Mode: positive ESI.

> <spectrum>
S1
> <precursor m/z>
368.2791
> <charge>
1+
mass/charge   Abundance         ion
   368.2792         439 C21H38NO4+ (precursor)
   189.1639          55 C14H21+ (C7H17NO4 lost)
   147.1169          33
   144.1019          40
   133.1013          40   C10H13+
   123.1168          39
   119.0854          26
   109.1011          42    C8H13+
   107.0854          30
   105.0696          23
    97.1010          20
    95.0853          55    C7H11+
    93.0699          23
    86.0317          45
    85.0284         999   C4H5O2+
    83.0855          22
    81.0700          60     C6H9+
    69.0701          35
    67.0544          31
    60.0811         141   C3H10N+
    55.0546          21
//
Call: The ion is C21H38NO4+. Likely class: Fatty Acyls. (p = 1.00). RT 4.6 min.

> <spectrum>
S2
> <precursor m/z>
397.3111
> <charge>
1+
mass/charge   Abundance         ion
   397.3098         999 C27H41O2+ (precursor)
   213.1634         253 C16H21+ (C11H20O2 lost)
   199.1514         201
   185.1326         158   C14H17+
   175.1504         188
   173.1324         273   C13H17+
   161.1323         313   C12H17+
   159.1166         755   C12H15+
   157.1010         205   C12H13+
   149.1326         125   C11H17+
   147.1188         470
   145.1012         714   C11H13+
   135.1168         187   C10H15+
   133.1012         461   C10H13+
   131.0856         285   C10H11+
   123.1184         176
   121.1012         211    C9H13+
   119.0869         199
   117.0713         130
   109.1012         344    C8H13+
   107.0854         360    C8H11+
   105.0698         362     C8H9+
    97.1011         211    C7H13+
    95.0854         465    C7H11+
    93.0697         250     C7H9+
    81.0699         855     C6H9+
    67.0545         149     C5H7+
    55.0546         128     C4H7+
//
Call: The ion is C27H41O2+. Likely class: Steroids and steroid derivatives. (p = 1.00). RT 4.7 min.

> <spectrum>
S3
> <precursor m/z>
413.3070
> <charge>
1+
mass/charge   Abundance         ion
   413.3125         372
   397.3113         318
   396.2979         207
   395.2941         619 C27H39O2+ (H2O lost)
   377.2837         172 C27H37O+ (2 H2O lost)
   173.1326         190   C13H17+
   161.1321         312   C12H17+
   159.1166         375   C12H15+
   149.1324         150   C11H17+
   147.1169         288   C11H15+
   145.1012         276   C11H13+
   141.1274         150   C9H17O+
   135.1169         206   C10H15+
   133.1012         227   C10H13+
   123.1168         228    C9H15+
   121.1011         240    C9H13+
   119.0855         999    C9H11+
   109.1011         430    C8H13+
   107.0854         274    C8H11+
   105.0697         171     C8H9+
    97.1011         198    C7H13+
    95.0854         544    C7H11+
    93.0698         166     C7H9+
    85.0284         550   C4H5O2+
    81.0699         507     C6H9+
    69.0701         152     C5H9+
    67.0545         165     C5H7+
    60.0812         238
//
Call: The ion is C27H41O3+. Likely class: Steroids and steroid derivatives. (p = 1.00). RT 4.7 min.

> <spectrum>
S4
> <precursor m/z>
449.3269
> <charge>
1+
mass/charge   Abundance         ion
   415.3203         221
   414.3067         412
   413.3046         999 C27H41O3+ (2 H2O lost)
   397.3091         245
   396.2981         225
   395.2946         591 C27H39O2+ (3 H2O lost)
   355.2626         235 C24H35O2+ (C3H10O3 lost)
   271.2054         364 C19H27O+ (C8H18O4 lost)
   255.2103         202 C19H27+ (C8H18O5 lost)
   241.1985         248
   213.1638         201   C16H21+
   199.1512         287
   187.1483         222   C14H19+
   173.1324         223   C13H17+
   161.1326         295   C12H17+
   159.1167         386   C12H15+
   147.1170         337   C11H15+
   145.1015         364   C11H13+
   135.1169         285   C10H15+
   133.1013         228   C10H13+
   121.1012         250    C9H13+
   119.0857         231    C9H11+
   109.1012         365    C8H13+
   107.0855         317    C8H11+
   105.0700         258     C8H9+
    95.0855         539    C7H11+
    93.0701         242     C7H9+
    81.0699         416     C6H9+
//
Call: The ion is C27H45O5+. Likely class: Steroids and steroid derivatives. (p = 1.00). RT 4.7 min.

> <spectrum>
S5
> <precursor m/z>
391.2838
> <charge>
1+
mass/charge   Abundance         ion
   374.2769         109
   373.2732         345 C24H37O3+ (H2O lost)
   356.2660         314
   355.2627         999 C24H35O2+ (2 H2O lost)
   338.2552         103
   337.2517         357 C24H33O+ (3 H2O lost)
   319.2409         128 C24H31+ (H8O4 lost)
   227.1789          69 C17H23+ (C7H16O4 lost)
   213.1637         119 C16H21+ (C8H18O4 lost)
   199.1482         141 C15H19+ (C9H20O4 lost)
   185.1324          73   C14H17+
   173.1324         135   C13H17+
   161.1323         144   C12H17+
   159.1167         341   C12H15+
   149.0233         212   C8H5O3+
   147.1168         149   C11H15+
   145.1012         155   C11H13+
   135.1167          99   C10H15+
   133.1012         164   C10H13+
   131.0855          87   C10H11+
   121.1012          98    C9H13+
   119.0855          95    C9H11+
   109.1011          97    C8H13+
   107.0854         126    C8H11+
   105.0698         158     C8H9+
    95.0854         132    C7H11+
    93.0698          71     C7H9+
    81.0699         144     C6H9+
//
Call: The ion is C24H39O4+. Likely class: Steroids and steroid derivatives. (p = 1.00). RT 4.7 min.

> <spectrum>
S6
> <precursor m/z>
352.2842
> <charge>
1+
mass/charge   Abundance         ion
   352.2850         271 C21H38NO3+ (precursor)
   335.2364         118
   318.2506         209
   317.2476         778 C21H33O2+ (H2O + NH3 lost)
   300.2390         287
   299.2357         999 C21H31O+ (2 H2O + NH3 lost)
   282.2342         107  C21H30+•
   281.2255         356 C21H29+ (H9NO3 lost)
   225.1648          90
   211.1510         100
   199.1482         117
   185.1320          89 C14H17+ (C7H21NO3 lost)
   173.1327         125 C13H17+ (C8H21NO3 lost)
   171.1171          84 C13H15+ (C8H23NO3 lost)
   161.1322         103 C12H17+ (C9H21NO3 lost)
   159.1188         204
   157.1014          98 C12H13+ (C9H25NO3 lost)
   151.1115         203  C10H15O+
   147.1167         158   C11H15+
   145.1011         129   C11H13+
   135.1170          92   C10H15+
   133.1011         131   C10H13+
   121.1013         109    C9H13+
   119.0857          92    C9H11+
   109.1013         102    C8H13+
    95.0856         139    C7H11+
    85.0647         197    C5H9O+
    81.0700         114     C6H9+
//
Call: Likely formula C21H34O3 ([M+NH4]+, ion C21H38NO3+). Likely class: Steroids and steroid derivatives. (p = 0.92). RT 4.7 min.
Possible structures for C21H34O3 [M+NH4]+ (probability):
- 5alpha-pregnan-3alpha,11beta-diol-20-one, CC(=O)C1CCC2C3CCC4CC(O)CCC4(C)C3C(O)CC12C 0.14
- CC(=O)C1CCC2C3CC(O)C4CC(O)CCC4(C)C3CCC12C 0.10
- 3alpha,12alpha-Dihydroxy-5beta-pregnan-20-one, CC(=O)C1CCC2C3CCC4CC(O)CCC4(C)C3CC(O)C12C 0.04
- CC(=O)C1(O)CCC2C3CCC4CC(O)CCC4(C)C3CCC21C 0.04
- none of these 0.68

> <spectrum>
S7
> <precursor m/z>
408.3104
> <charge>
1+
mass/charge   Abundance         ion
   392.2888          58
   392.2457          76
   391.2837         208 C24H39O4+ (NH3 lost)
   374.2767         235
   373.2732         783 C24H37O3+ (H2O + NH3 lost)
   356.2661         232
   355.2626         782 C24H35O2+ (2 H2O + NH3 lost)
   338.2552          84
   337.2516         251 C24H33O+ (H9NO3 lost)
   319.2415          75
   310.2598         273
   309.2564         999 C23H33+ (CH9NO4 lost)
   245.1530          63
   227.1790          48
   215.1792         124 C16H23+ (C8H19NO4 lost)
   213.1637          68 C16H21+ (C8H21NO4 lost)
   201.1639          79   C15H21+
   199.1480          80   C15H19+
   161.1322          63   C12H17+
   159.1165          53   C12H15+
   149.1324         151   C11H17+
   147.1168          76   C11H15+
   146.1044          51
   145.1011         401   C11H13+
   121.1011          47    C9H13+
   109.1011          62    C8H13+
   107.0855          56    C8H11+
    95.0854          48    C7H11+
//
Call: C24H38O4, [M+NH4]+: 12-Ketolithocholic acid or an isomer (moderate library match). CC(CCC(=O)O)C1CCC2C3CCC4CC(O)CCC4(C)C3CC(=O)C12C. Belongs to Lipids and lipid-like molecules > Steroids and steroid derivatives. RT 4.8 min.

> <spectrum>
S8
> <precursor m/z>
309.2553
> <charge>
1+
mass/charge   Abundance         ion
   309.2565         999 C23H33+ (precursor)
   227.1791          78 C17H23+ (C6H10 lost)
   215.1792          85 C16H23+ (C7H10 lost)
   213.1636          75 C16H21+ (C7H12 lost)
   201.1638         107 C15H21+ (C8H12 lost)
   199.1481          90 C15H19+ (C8H14 lost)
   187.1481          22 C14H19+ (C9H14 lost)
   173.1323          28 C13H17+ (C10H16 lost)
   161.1322          67 C12H17+ (C11H16 lost)
   159.1166          60 C12H15+ (C11H18 lost)
   150.1357          22
   149.1324         202 C11H17+ (C12H16 lost)
   147.1168          74 C11H15+ (C12H18 lost)
   146.1045          71
   145.1012         522 C11H13+ (C12H20 lost)
   135.1168          26 C10H15+ (C13H18 lost)
   133.1012          25 C10H13+ (C13H20 lost)
   131.0854          21 C10H11+ (C13H22 lost)
   121.1012          41 C9H13+ (C14H20 lost)
   119.0855          34 C9H11+ (C14H22 lost)
   109.1012          49    C8H13+
   107.0854          68    C8H11+
   105.0698          40     C8H9+
    95.0854          53    C7H11+
    93.0698          41     C7H9+
    83.0855          26    C6H11+
    81.0699          52     C6H9+
    67.0544          22     C5H7+
//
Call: The ion is C23H33+. May be an in-source fragment. (p = 0.95). RT 4.8 min.

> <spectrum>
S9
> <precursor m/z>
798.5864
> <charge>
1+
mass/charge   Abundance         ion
   393.2894          25
   392.2869         282
   391.2837         999 C24H39O4+
   374.2765         217
   373.2731         807 C24H37O3+
   356.2657         150
   355.2625         560 C24H35O2+
   338.2549          51
   337.2515         187  C24H33O+
   327.2670          26
   319.2407          51   C24H31+
   310.2596         180
   309.2563         685   C23H33+
   259.1684          21
   255.1733          26
   245.1529          39
   227.1786          23
   215.1791          52   C16H23+
   213.1635          25
   201.1637          27
   199.1480          26
   163.1478          23
   161.1321          21
   149.1323          61   C11H17+
   147.1166          27
   145.1010         151   C11H13+
   109.1011          25
//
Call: The ion is C48H80NO8+. Another ion of the same compound would help confirm this. (p = 0.96). RT 4.8 min.

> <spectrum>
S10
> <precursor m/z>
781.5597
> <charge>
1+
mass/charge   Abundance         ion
   392.2867          72
   391.2835         278 C24H39O4+
   374.2764         233
   373.2730         875 C24H37O3+
   356.2657         192
   355.2624         738 C24H35O2+
   338.2550          64
   337.2514         261  C24H33O+
   319.2408          72   C24H31+
   310.2596         245
   309.2563         999   C23H33+
   255.1735          38
   245.1530          57 C16H21O2+
   227.1786          46   C17H23+
   215.1790          99   C16H23+
   213.1635          61   C16H21+
   201.1637          67   C15H21+
   199.1480          64   C15H19+
   163.1478          42   C12H19+
   161.1321          49   C12H17+
   159.1165          42   C12H15+
   149.1322         142   C11H17+
   147.1166          64   C11H15+
   145.1010         340   C11H13+
   109.1010          54    C8H13+
   107.0853          47    C8H11+
    95.0853          42    C7H11+
    81.0698          42     C6H9+
//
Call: The ion is C48H77O8+. Likely class: Steroids and steroid derivatives. (p = 1.00). RT 4.8 min.

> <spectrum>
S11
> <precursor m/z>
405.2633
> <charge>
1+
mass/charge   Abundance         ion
   389.2682         230
   371.2575         888
   370.2520         133 C24H34O3+•
   369.2419         472 C24H33O3+ (2 H2O lost)
   353.2464         558
   352.2343         303
   351.2315         999 C24H31O2+ (3 H2O lost)
   341.2467         161 C23H33O2+ (CH2O2 + H2O lost)
   335.2355         175
   334.2238         123
   333.2201         442 C24H29O+ (H8O4 lost)
   325.2516         475 C23H33O+ (CH4O4 lost)
   307.2401         101 C23H31+ (CH6O5 lost)
   227.1427         130 C16H19O+ (C8H18O4 lost)
   215.1429         129 C15H19O+ (C9H18O4 lost)
   213.1670         117
   201.1275         135  C14H17O+
   199.1481         114   C15H19+
   175.1140         141
   159.1188         127
   147.1169         312   C11H15+
   145.1010         200   C11H13+
   126.0222         150
   123.0803         125   C8H11O+
   119.0855         126    C9H11+
   107.0855         130    C8H11+
    95.0855         205    C7H11+
    81.0700         135     C6H9+
//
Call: Likely formula C24H36O5 ([M+H]+, ion C24H37O5+). Likely class: Steroids and steroid derivatives. (p = 0.77). RT 4.8 min.

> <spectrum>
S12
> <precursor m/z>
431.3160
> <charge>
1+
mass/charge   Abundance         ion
   413.3059          31
   391.2830          25
   355.2627          59 C24H35O2+ (C3H8O2 lost)
   161.1322          29
   159.1167          32
   147.0652          27
   145.1013          20
   136.0839          22
   135.0805         352   C9H11O+
   133.0648         155    C9H9O+
   129.0545          46   C6H9O3+
   120.0888          68
   119.0856         999    C9H11+
   111.0440          27
   107.0854         106    C8H11+
    83.0491          24
    81.0699          21
    69.0337          67    C4H5O+
//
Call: The ion is C27H43O4+. (p = 0.98). RT 4.8 min.

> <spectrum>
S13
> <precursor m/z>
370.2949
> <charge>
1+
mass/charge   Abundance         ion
   370.2947         356 C21H40NO4+ (precursor)
   353.2470          38
   335.2356          23
   326.2552          24
   325.2516         130
   311.2212          39
   307.2408          22
   209.1898          24
   199.1481          22
   191.1792          22
   161.1322          20
   147.1168         134   C11H15+
   145.1011          53   C11H13+
   144.1018          29
   135.1168          23
   121.1011          25
   109.1011          24
   107.0854          21
    95.0854          27
    86.0316          44
    85.0284         999   C4H5O2+
    60.0811         120   C3H10N+
//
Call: [M+H]+ of CAR 14:1, C21H39NO4 (rule-based lipid annotation). RT 4.8 min.

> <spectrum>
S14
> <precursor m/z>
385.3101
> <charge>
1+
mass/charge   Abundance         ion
   369.2849         198
   369.2465         257
   368.3028         347
   367.2992         999 C26H39O+ (H2O lost)
   349.2887         548 C26H37+ (2 H2O lost)
   213.1669         216
   201.1669         217
   199.1512         183
   189.1638         217 C14H21+ (C12H20O2 lost)
   187.1480         392 C14H19+ (C12H22O2 lost)
   175.1480         324   C13H19+
   173.1326         382   C13H17+
   161.1322         480   C12H17+
   159.1166         490   C12H15+
   149.1323         204   C11H17+
   147.1168         432   C11H15+
   145.1012         271   C11H13+
   135.1169         300   C10H15+
   133.1012         317   C10H13+
   121.1012         275    C9H13+
   119.0855         231    C9H11+
   113.0960         511   C7H13O+
   109.1011         310    C8H13+
   107.0855         208    C8H11+
    95.0855         406    C7H11+
    93.0697         225     C7H9+
    81.0699         353     C6H9+
    57.0339         180    C3H5O+
//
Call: The ion is C26H41O2+. Likely class: Steroids and steroid derivatives. (p = 0.99). RT 4.9 min.

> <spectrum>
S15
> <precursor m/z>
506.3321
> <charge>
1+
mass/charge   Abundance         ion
   506.3294         674 C29H48NO4S+ (precursor)
   381.3146         229 C27H41O+ (C2H7NO3S lost)
   373.2734         412 C24H37O3+ (C5H11NOS lost)
   356.2664         225
   355.2626         999 C24H35O2+ (C5H13NO2S lost)
   215.1790         407   C16H23+
   201.1670         499  C12H25S+
   189.1665         190  C11H25S+
   175.1504         243  C10H23S+
   161.1322         342   C12H17+
   159.1165         225   C12H15+
   149.1344         179
   147.1167         353   C11H15+
   145.1029         191
   135.1170         344   C10H15+
   135.0805         293   C9H11O+
   133.1013         314   C10H13+
   126.0220         683 C2H8NO3S+
   121.1013         264    C9H13+
   119.0854         328    C9H11+
   118.0862         856 C5H12NO2+
   116.0706         214 C5H10NO2+
   109.1011         242    C8H13+
   107.0855         398    C8H11+
    95.0856         403    C7H11+
    93.0699         210     C7H9+
    81.0699         339     C6H9+
    72.0810         365   C4H10N+
//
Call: Best ion formula, uncertain: C29H48NO4S+. Another ion of the same compound would help confirm this. (p = 0.71). RT 4.9 min.

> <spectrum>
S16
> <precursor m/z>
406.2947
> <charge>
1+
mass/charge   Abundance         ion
   391.2827          59
   390.2714          69
   389.2678         234 C24H37O4+ (NH3 lost)
   373.2723         206
   372.2609         304
   371.2574         999 C24H35O3+ (H2O + NH3 lost)
   355.2624         240
   354.2502          76
   353.2467         224 C24H33O2+ (2 H2O + NH3 lost)
   337.2516          67
   335.2358          94 C24H31O+ (H9NO3 lost)
   326.2549         204
   325.2515         701 C23H33O+ (CH7NO3 lost)
   309.2562         222 C23H33+ (CH7NO4 lost)
   307.2408          85 C23H31+ (CH9NO4 lost)
   213.1636          71 C16H21+ (C8H19NO4 lost)
   211.1479          47 C16H19+ (C8H21NO4 lost)
   199.1480          64   C15H19+
   165.1272          66  C11H17O+
   161.1322          73   C12H17+
   159.1165          58   C12H15+
   149.1324          40
   148.1200          47
   147.1167         344   C11H15+
   145.1010         196   C11H13+
   133.1012          51   C10H13+
   119.0854          38
   107.0854          43    C8H11+
//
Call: The ion is C24H40NO4+. Likely class: Steroids and steroid derivatives. (p = 1.00). RT 4.9 min.

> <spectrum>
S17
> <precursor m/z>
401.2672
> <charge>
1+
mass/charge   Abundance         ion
   401.2679         262 C25H37O4+ (precursor)
   384.2600         355
   383.2568         753 C25H35O3+ (H2O lost)
   367.2997         182
   325.2151         447 C22H29O2+ (C3H8O2 lost)
   277.2155         999 C18H29O2+ (C7H8O2 lost)
   255.2101         242 C19H27+ (C6H10O4 lost)
   183.1167         168   C14H15+
   173.0965         191  C12H13O+
   161.1322         188   C12H17+
   159.1169         214   C12H15+
   155.0857         168   C12H11+
   149.1323         195   C11H17+
   147.1169         243   C11H15+
   145.1030         194
   135.1168         356   C10H15+
   133.1010         208   C10H13+
   126.0219         638
   121.1012         406    C9H13+
   109.1011         276    C8H13+
   107.0854         309    C8H11+
   105.0698         187     C8H9+
    95.0854         477    C7H11+
    93.0697         295     C7H9+
    85.0283         177   C4H5O2+
    81.0699         605     C6H9+
    69.0701         175     C5H9+
    67.0545         188     C5H7+
//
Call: The ion is C25H37O4+. (p = 0.99). RT 4.9 min.
Possible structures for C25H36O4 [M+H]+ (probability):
- Neocyclocitrinol C, CC(=CC(O)C(C)O)C1CCC2C3=CC(=O)C4CC(=CCC(O)C4)C3CCC12C 0.10
- Cyclocitrinol, CC(O)C=CC(C)(O)C1CCC2C3=CC(=O)C4CC(=CCC(O)C4)C3CCC21C 0.09
- Isocyclocitrinol B, CC=CC(O)C(C)(O)C1CCC2C3=CC(=O)C4CC(=CCC(O)C4)C3CCC21C 0.05
- none of these 0.76

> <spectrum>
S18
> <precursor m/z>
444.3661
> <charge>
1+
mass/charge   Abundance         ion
   444.3695         466 C25H50NO5+ (precursor)
   428.2904          22
   427.2813          57
   367.2856          25
   149.1329          25
   149.0961         135  C10H13O+
   144.1019          43 C7H14NO2+
   135.0804         135   C9H11O+
   123.1172          22
   121.1014          31
   119.0855         424    C9H11+
   109.1009          38
   107.0856          50    C8H11+
    97.1012          21
    95.0854          50    C7H11+
    86.0317          53
    85.0284         999   C4H5O2+
    83.0856          30
    81.0699          45     C6H9+
    69.0700          28
    60.0811         130   C3H10N+
    57.0703          23
//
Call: Lipid: CAR 18:0;O (C25H49NO5, [M+H]+). RT 4.9 min.

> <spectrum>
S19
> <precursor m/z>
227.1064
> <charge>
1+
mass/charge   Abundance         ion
   227.1064         999 C15H15O2+ (precursor)
   212.0831          64 C14H12O2+•
   209.0961          37 C15H13O+ (H2O lost)
   195.0805          57 C14H11O+ (CH4O lost)
   194.0724          46 C14H10O+•
   177.0695          27 C14H9+ (CH6O2 lost)
   167.0854          98 C13H11+ (C2H4O2 lost)
   150.0632          31
   149.0597         301 C9H9O2+ (C6H6 lost)
   143.0855          91 C11H11+ (C4H4O2 lost)
   135.0805          40 C9H11O+ (C6H4O lost)
   135.0441          69 C8H7O2+ (C7H8 lost)
   131.0855          64 C10H11+ (C5H4O2 lost)
   129.0699          73 C10H9+ (C5H6O2 lost)
   123.0442          62 C7H7O2+ (C8H8 lost)
   121.0648         184 C8H9O+ (C7H6O lost)
   118.0731          44
   117.0699         386 C9H9+ (C6H6O2 lost)
   115.0542          32 C9H7+ (C6H8O2 lost)
   109.1012          39
   107.0856          35 C8H11+ (C7H4O2 lost)
   107.0492          34 C7H7O+ (C8H8O lost)
   105.0699          51 C8H9+ (C7H6O2 lost)
   103.0542          50 C8H7+ (C7H8O2 lost)
    97.0283          46 C5H5O2+ (C10H10 lost)
    95.0855          42 C7H11+ (C8H4O2 lost)
    91.0541         211 C7H7+ (C8H8O2 lost)
    69.0701          30 C5H9+ (C10H6O2 lost)
//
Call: The ion is C15H15O2+. (p = 1.00). RT 4.9 min.

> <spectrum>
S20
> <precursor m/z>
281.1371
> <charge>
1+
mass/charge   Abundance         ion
   147.0653          71 C6H11O4+ (C9H10O lost)
   136.0839          96
   135.0804         999 C9H11O+ (C6H10O4 lost)
   129.0547         109 C6H9O3+ (C9H12O2 lost)
   119.0856          68 C9H11+ (C6H10O5 lost)
   111.0440          80 C6H7O2+ (C9H14O3 lost)
   109.1023          25
   108.0887          51
   107.0854         463 C8H11+ (C7H10O5 lost)
    99.0441          36
    95.0864          32
    91.0389          64 C3H7O3+ (C12H14O2 lost)
    87.0441          26
    85.0283         111 C4H5O2+ (C11H16O3 lost)
    83.0863          20
    83.0491         108 C5H7O+ (C10H14O4 lost)
    81.0700          26
    81.0335          41    C5H5O+
    73.0293          22
    71.0863          23
    71.0500          24
    70.0376          22
    69.0707          25
    69.0337         376    C4H5O+
    61.0288          82   C2H5O2+
    57.0702          29
    57.0339         108    C3H5O+
    55.0546          38
//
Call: The ion is C15H21O5+. (p = 1.00). RT 4.9 min.
Possible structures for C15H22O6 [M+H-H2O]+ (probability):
- Cc1ccc(C2OC(CO)C(O)C(C(O)CO)O2)cc1C 0.27
- Cc1ccc(C2OCC(O)C(C(O)C(O)CO)O2)cc1C 0.09
- Cc1ccc(C2OCC(O)C(C(O)C(O)CO)O2)c(C)c1 0.07
- none of these 0.57

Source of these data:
Organism or sample type: Mus musculus
Mass spectrometer: Q-Exactive
Preparation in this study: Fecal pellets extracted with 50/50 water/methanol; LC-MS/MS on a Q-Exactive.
Cage: 11
Treatment: room air control
Material: feces
Dose: 4 weeks
Genotype: LDLR knockout
Setting: On counter
Time: collection 6
Medium: high-fat diet
Extract: 50/50 water/methanol
Latitude and longitude as deposited: 32.84 N, 117.26 W
Dataset: Mouse Fecal Metabolites
Accession: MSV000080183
